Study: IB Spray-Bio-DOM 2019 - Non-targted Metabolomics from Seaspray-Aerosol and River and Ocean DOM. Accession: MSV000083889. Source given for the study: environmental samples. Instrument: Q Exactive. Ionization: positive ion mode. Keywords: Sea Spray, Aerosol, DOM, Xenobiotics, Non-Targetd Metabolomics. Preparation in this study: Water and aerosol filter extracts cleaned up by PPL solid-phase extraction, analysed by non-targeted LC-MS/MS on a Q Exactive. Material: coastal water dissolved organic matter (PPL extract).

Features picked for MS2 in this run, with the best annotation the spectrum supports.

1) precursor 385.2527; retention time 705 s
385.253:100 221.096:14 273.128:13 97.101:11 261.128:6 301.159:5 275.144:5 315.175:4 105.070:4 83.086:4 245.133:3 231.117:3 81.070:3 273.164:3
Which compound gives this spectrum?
Precursor ion composition C28H33O+; no structure assigned.
Fragment ions: 385.253 = C28H33O+ precursor; 315.175 = C23H23O+; 301.159 = C22H21O+; 275.144 = C20H19O+; 273.164 = C21H21+; 273.128 = C20H17O+; 261.128 = C19H17O+; 245.133 = C19H17+; 231.117 = C18H15+; 221.096 = C16H13O+; 105.070 = C8H9+; 97.101 = C7H13+; 83.086 = C6H11+; 81.070 = C6H9+

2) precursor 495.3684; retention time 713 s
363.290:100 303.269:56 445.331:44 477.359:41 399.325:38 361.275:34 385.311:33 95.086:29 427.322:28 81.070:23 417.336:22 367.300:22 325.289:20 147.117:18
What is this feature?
Composition C29H51O6+; not identified further.
Fragment ions: 477.359 = C29H49O5+; 445.331 = C28H45O4+; 427.322 = C28H43O3+; 417.336 = C27H45O3+; 385.311 = C26H41O2+; 367.300 = C26H39O+; 363.290 = C23H39O3+; 361.275 = C23H37O3+; 303.269 = C21H35O+; 147.117 = C11H15+; 95.086 = C7H11+; 81.070 = C6H9+

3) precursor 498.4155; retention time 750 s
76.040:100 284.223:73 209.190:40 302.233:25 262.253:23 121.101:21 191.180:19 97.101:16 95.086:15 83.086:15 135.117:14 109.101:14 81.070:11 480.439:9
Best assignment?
Composition C29H56NO5+; not identified further.
Fragment ions: 302.233 = C16H32NO4+; 284.223 = C16H30NO3+; 262.253 = C18H32N+; 209.190 = C14H25O+; 191.180 = C14H23+; 135.117 = C10H15+; 109.101 = C8H13+; 97.101 = C7H13+; 95.086 = C7H11+; 83.086 = C6H11+; 81.070 = C6H9+; 76.040 = C2H6NO2+

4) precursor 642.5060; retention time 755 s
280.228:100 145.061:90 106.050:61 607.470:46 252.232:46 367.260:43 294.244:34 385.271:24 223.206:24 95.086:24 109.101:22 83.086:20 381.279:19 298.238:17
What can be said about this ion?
Composition C35H68N3O7+; not identified further. Another ion of the same compound would help confirm this.
Fragment ions: 607.470 = C35H63N2O6+; 385.271 = C20H37N2O5+; 367.260 = C20H35N2O4+; 298.238 = C17H32NO3+; 280.228 = C17H30NO2+; 252.232 = C16H30NO+; 223.206 = C15H27O+; 145.061 = C5H9N2O3+; 109.101 = C8H13+; 106.050 = C3H8NO3+; 95.086 = C7H11+; 83.086 = C6H11+

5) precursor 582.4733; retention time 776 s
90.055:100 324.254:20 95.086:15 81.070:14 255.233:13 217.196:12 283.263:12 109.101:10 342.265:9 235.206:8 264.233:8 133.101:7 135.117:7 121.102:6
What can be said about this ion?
Composition C34H64NO6+; not identified further. Likely class: Carboxylic acids and derivatives.
Fragment ions: 342.265 = C19H36NO4+; 324.254 = C19H34NO3+; 283.263 = C18H35O2+; 264.233 = C17H30NO+; 255.233 = C16H31O2+; 235.206 = C16H27O+; 217.196 = C16H25+; 135.117 = C10H15+; 133.101 = C10H13+; 109.101 = C8H13+; 95.086 = C7H11+; 90.055 = C3H8NO2+; 81.070 = C6H9+
